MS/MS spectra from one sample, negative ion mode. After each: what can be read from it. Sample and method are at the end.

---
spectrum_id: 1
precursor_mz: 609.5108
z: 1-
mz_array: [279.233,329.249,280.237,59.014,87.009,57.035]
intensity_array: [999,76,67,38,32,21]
ann: ["C18H31O2-","C22H33O2-",null,null,null,null]
Level 4: C37H69O6-. tR 390 s. CE 28.

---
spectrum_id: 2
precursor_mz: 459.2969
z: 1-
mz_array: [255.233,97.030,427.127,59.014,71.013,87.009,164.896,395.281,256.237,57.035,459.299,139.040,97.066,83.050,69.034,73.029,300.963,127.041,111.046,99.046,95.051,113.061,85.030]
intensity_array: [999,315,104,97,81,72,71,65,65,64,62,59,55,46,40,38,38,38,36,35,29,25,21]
ann: ["C16H31O2-","C5H5O2-",null,"C2H3O2-","C3H3O2-","C3H3O3-",null,"C23H39O5- (loss of CH2O2 + H2O)",null,"C3H5O-","C24H43O8- (precursor)","C7H7O3-","C6H9O-","C5H7O-","C4H5O-",null,null,null,null,null,null,null,null]
Tentative composition C24H43O8-. Confidence 0.58. tR 390 s. CE 28.

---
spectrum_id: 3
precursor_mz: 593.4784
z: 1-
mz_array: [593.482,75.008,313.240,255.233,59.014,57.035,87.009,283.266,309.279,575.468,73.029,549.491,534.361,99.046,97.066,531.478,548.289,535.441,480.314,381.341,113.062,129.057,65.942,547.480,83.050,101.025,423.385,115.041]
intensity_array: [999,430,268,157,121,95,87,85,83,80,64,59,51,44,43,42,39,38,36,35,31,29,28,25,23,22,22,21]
ann: ["C36H65O6- (precursor)","C2H3O3-","C18H33O4-","C16H31O2-","C2H3O2-","C3H5O-","C3H3O3-",null,null,"C36H63O5- (loss of H2O)","C3H5O2-","C35H65O4- (loss of CO2)",null,"C5H7O2-","C6H9O-","C35H63O3- (loss of CH2O3)",null,null,null,null,"C6H9O2-","C6H9O3-",null,null,"C5H7O-","C4H5O3-","C27H51O3-","C5H7O3-"]
Level 4: C36H66O6 | [M-H]-. tR 390 s. CE 28.

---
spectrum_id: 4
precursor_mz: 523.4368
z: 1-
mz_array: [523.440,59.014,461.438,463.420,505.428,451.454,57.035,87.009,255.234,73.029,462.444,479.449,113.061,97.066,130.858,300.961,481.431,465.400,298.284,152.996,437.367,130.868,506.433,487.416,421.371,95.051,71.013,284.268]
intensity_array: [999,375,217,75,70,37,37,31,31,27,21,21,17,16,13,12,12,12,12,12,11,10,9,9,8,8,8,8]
ann: ["C32H59O5- (precursor)","C2H3O2-","C31H57O2- (loss of CH2O3)",null,"C32H57O4- (loss of H2O)","C30H59O2- (loss of C2O3)","C3H5O-","C3H3O3-","C16H31O2-","C3H5O2-",null,"C31H59O3- (loss of CO2)","C6H9O2-","C6H9O-",null,null,null,null,null,null,null,null,null,null,null,null,null,null]
Tentative composition C32H59O5-. Confidence 0.57. tR 390 s. CE 28.

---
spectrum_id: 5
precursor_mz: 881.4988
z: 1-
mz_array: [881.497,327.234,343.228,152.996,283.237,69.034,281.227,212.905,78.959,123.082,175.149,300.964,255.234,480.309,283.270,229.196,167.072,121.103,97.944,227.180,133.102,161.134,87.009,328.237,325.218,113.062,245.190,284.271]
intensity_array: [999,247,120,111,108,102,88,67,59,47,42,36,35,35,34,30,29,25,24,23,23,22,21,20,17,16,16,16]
ann: ["C50H74O11P- (precursor)","C22H31O2-","C22H31O3-","C3H6O5P-",null,null,"C14H34O3P-",null,"O3P-","C8H11O-","C13H19-",null,"C16H31O2-","C27H44O7-•",null,"C17H25-","C9H11O3-","C9H13-",null,"C17H23-","C10H13-","C12H17-","C3H3O3-",null,"C22H29O2-","C6H9O2-",null,null]
Tentative composition C50H74O11P-. tR 391 s. CE 28.

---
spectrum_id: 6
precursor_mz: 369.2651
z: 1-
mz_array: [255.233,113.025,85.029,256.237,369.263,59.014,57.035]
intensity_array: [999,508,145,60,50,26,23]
ann: ["C16H31O2-","C5H5O3-","C4H5O2-",null,"C21H37O5- (precursor)",null,null]
Ion formula C21H37O5-; adduct and structure open. Confidence 1.00. tR 392 s. CE 28.

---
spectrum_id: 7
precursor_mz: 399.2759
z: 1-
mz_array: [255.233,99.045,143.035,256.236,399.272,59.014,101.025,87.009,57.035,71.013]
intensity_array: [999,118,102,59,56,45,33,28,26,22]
ann: ["C16H31O2-",null,"C6H7O4-",null,"C22H39O6- (precursor)","C2H3O2-","C4H5O3-","C3H3O3-","C3H5O-","C3H3O2-"]
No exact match. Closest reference: Ascorbyl palmitate, CCCCCCCCCCCCCCCC(=O)OCC(O)C1OC(=O)C(O)=C1O ([M-H]- 413.2545), shifted by -13.9793 (+H2 -O). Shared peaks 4, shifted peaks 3. Formula C22H40O6, [M-H]-. Suggests a carbonyl reduced to CH2. The link is tentative. tR 392 s. CE 28.

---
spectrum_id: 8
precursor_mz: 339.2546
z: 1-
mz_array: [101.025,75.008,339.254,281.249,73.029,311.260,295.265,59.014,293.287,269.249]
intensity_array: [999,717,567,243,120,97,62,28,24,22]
ann: ["C4H5O3-","C2H3O3-","C20H35O4- (precursor)","C18H33O2- (loss of C2H2O2)","C3H5O2-","C19H35O3- (loss of CO)","C19H35O2- (loss of CO2)",null,null,null]
Ion C20H35O4-, likely [M-H]- of C20H36O4; structure open. Confidence 0.97. tR 393 s. CE 28.

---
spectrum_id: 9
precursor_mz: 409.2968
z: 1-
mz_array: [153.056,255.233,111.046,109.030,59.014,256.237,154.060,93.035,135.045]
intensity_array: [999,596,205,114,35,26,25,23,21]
ann: ["C8H9O3-","C16H31O2-","C6H7O2-","C6H5O2-",null,null,null,null,null]
Ion formula C24H41O5-; adduct and structure open. Class: Fatty Acyls. Confidence 0.92. tR 393 s. CE 28.

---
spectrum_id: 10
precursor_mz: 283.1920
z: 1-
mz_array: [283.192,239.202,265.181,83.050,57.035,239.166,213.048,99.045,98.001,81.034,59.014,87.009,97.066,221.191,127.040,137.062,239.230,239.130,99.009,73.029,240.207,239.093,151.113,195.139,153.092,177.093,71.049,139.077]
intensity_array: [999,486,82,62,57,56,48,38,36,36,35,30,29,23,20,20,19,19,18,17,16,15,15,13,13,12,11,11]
ann: ["C16H27O4- (precursor)","C15H27O2- (loss of CO2)","C16H25O3- (loss of H2O)","C5H7O-","C3H5O-","C14H23O3- (loss of C2H4O)",null,"C5H7O2-",null,"C5H5O-","C2H3O2-","C3H3O3-","C6H9O-","C15H25O- (loss of CH2O3)","C6H7O3-",null,null,null,null,null,null,null,null,null,null,null,null,null]
Ion C16H27O4-, likely [M-H]- of C16H28O4; structure open. Confidence 0.88. tR 394 s. CE 28.

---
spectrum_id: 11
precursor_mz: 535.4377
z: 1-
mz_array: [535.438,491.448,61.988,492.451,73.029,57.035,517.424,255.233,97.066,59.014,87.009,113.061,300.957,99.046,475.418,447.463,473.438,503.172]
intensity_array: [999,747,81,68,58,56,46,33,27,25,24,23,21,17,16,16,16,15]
ann: ["C33H59O5- (precursor)","C32H59O3- (loss of CO2)",null,null,"C3H5O2-","C3H5O-",null,"C16H31O2-",null,null,null,null,null,null,null,null,null,null]
Ion formula C33H59O5-; adduct and structure open. Confidence 0.99. tR 394 s. CE 28.

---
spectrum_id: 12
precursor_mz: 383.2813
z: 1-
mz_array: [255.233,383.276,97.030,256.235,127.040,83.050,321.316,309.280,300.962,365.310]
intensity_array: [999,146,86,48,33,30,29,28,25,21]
ann: ["C16H31O2-",null,"C5H5O2-",null,null,null,null,null,null,null]
Tentative composition C22H39O5-. Confidence 0.83. tR 395 s. CE 28.

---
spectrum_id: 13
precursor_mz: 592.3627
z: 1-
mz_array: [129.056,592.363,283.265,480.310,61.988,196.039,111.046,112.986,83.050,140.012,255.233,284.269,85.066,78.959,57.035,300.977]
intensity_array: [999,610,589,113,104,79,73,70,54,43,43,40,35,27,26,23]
ann: ["C6H9O3-","C29H55NO9P- (precursor)","C18H35O2-","C23H47NO7P-",null,"C5H11NO5P-","C6H7O2-",null,"C5H7O-","C2H7NO4P-","C16H31O2-",null,null,null,null,null]
Ion formula C29H55NO9P-; adduct and structure open. Confidence 0.99. tR 397 s. CE 28.

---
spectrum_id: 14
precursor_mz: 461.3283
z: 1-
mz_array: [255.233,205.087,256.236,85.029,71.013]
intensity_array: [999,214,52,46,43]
ann: ["C16H31O2-","C12H13O3-",null,"C4H5O2-","C3H3O2-"]
Tentative composition C28H45O5-. Confidence 0.89. tR 397 s. CE 28.

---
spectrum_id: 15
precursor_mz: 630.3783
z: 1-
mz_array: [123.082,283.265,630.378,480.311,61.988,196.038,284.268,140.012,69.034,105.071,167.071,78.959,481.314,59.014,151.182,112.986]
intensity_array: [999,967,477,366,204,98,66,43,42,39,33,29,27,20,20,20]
ann: ["C8H11O-","C18H35O2-","C32H57NO9P- (precursor)",null,null,"C5H11NO5P-",null,"C2H7NO4P-",null,null,null,null,null,null,null,null]
The ion is best explained as C32H57NO9P-. tR 397 s. CE 28.

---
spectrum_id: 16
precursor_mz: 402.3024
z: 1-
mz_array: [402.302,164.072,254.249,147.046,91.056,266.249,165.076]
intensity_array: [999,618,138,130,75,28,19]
ann: ["C25H40NO3- (precursor)","C9H10NO2-","C16H32NO-","C9H7O2-","C7H7-","C17H32NO-",null]
Ion formula C25H40NO3-; adduct and structure open. Confidence 1.00. tR 398 s. CE 28.

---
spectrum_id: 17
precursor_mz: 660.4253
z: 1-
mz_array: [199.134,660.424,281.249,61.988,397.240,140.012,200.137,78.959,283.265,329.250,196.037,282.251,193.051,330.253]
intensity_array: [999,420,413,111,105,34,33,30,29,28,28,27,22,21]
ann: ["C11H19O3-","C34H63NO9P- (precursor)","C18H33O2-",null,"C21H36NO4P-•",null,null,null,null,null,null,null,null,null]
Ion formula C34H63NO9P-; adduct and structure open. Confidence 0.98. tR 398 s. CE 28.

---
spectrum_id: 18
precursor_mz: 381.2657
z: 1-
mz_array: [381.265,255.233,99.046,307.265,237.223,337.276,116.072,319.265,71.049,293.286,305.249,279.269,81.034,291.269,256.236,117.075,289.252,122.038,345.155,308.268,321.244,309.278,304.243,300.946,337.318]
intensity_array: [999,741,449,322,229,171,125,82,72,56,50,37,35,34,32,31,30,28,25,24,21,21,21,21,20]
ann: ["C22H37O5- (precursor)","C16H31O2-","C5H7O2-","C20H35O2- (loss of C2H2O3)","C16H29O-","C21H37O3- (loss of CO2)",null,"C21H35O2- (loss of CH2O3)","C4H7O-","C20H37O- (loss of C2O4)","C20H33O2- (loss of C2H4O3)","C19H35O-","C5H5O-","C20H35O- (loss of C2H2O4)",null,null,null,null,null,null,null,null,null,null,null]
Ion C22H37O5-, likely [M-H]- of C22H38O5; structure open. Confidence 0.90. tR 399 s. CE 28.

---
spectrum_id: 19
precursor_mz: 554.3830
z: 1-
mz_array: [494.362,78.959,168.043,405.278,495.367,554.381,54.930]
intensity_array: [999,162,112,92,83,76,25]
ann: ["C25H53NO6P- (loss of C2H4O2)","O3P-","C4H11NO4P-","C21H42O5P-",null,"C27H57NO8P- (precursor)",null]
Ion formula C27H57NO8P-; adduct and structure open. Confidence 0.98. tR 400 s. CE 28.

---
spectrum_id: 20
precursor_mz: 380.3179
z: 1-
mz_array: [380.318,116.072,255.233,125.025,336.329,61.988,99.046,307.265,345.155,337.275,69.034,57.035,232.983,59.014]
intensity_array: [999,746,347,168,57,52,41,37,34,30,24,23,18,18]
ann: ["C23H42NO3- (precursor)","C5H10NO2-","C16H31O2-","C6H5O3-","C22H42NO- (loss of CO2)",null,"C5H7O2-","C20H35O2- (loss of C3H7NO)",null,"C21H37O3- (loss of C2H5N)",null,null,null,null]
Ion C23H42NO3-, likely [M-H]- of C23H43NO3; structure open. Confidence 0.96. tR 403 s. CE 28.

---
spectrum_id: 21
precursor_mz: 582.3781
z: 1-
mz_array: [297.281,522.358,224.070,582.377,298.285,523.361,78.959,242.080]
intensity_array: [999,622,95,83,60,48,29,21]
ann: ["C19H37O2-","C26H53NO7P- (loss of C2H4O2)","C7H15NO5P-","C28H57NO9P- (precursor)",null,null,null,null]
LPC 19:0, C27H56NO7P, [M+HCOO]-; lysophosphatidylcholine by its class-specific fragments. Branching and the place of the chain on the backbone are not determined. tR 403 s. CE 28.

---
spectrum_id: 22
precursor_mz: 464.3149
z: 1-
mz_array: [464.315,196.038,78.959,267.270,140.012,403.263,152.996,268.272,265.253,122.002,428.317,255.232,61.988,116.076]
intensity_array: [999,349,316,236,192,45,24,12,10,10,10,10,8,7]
ann: ["C23H47NO6P- (precursor)","C5H11NO5P-","O3P-","C18H35O-","C2H7NO4P-","C21H40O5P- (loss of C2H7NO)","C3H6O5P-",null,null,null,null,null,null,null]
Ion formula C23H47NO6P-; adduct and structure open. Confidence 1.00. tR 403 s. CE 28.

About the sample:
Organism: Mus musculus
Instrument: Thermo Q Exactive HF hybrid Orbitrap
Study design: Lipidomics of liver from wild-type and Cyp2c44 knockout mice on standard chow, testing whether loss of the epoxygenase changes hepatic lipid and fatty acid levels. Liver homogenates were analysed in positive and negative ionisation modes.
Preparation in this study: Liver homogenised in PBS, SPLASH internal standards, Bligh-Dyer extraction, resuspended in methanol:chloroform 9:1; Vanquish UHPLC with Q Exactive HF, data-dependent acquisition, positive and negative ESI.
Material: liver
Medium: standard chow diet
Project: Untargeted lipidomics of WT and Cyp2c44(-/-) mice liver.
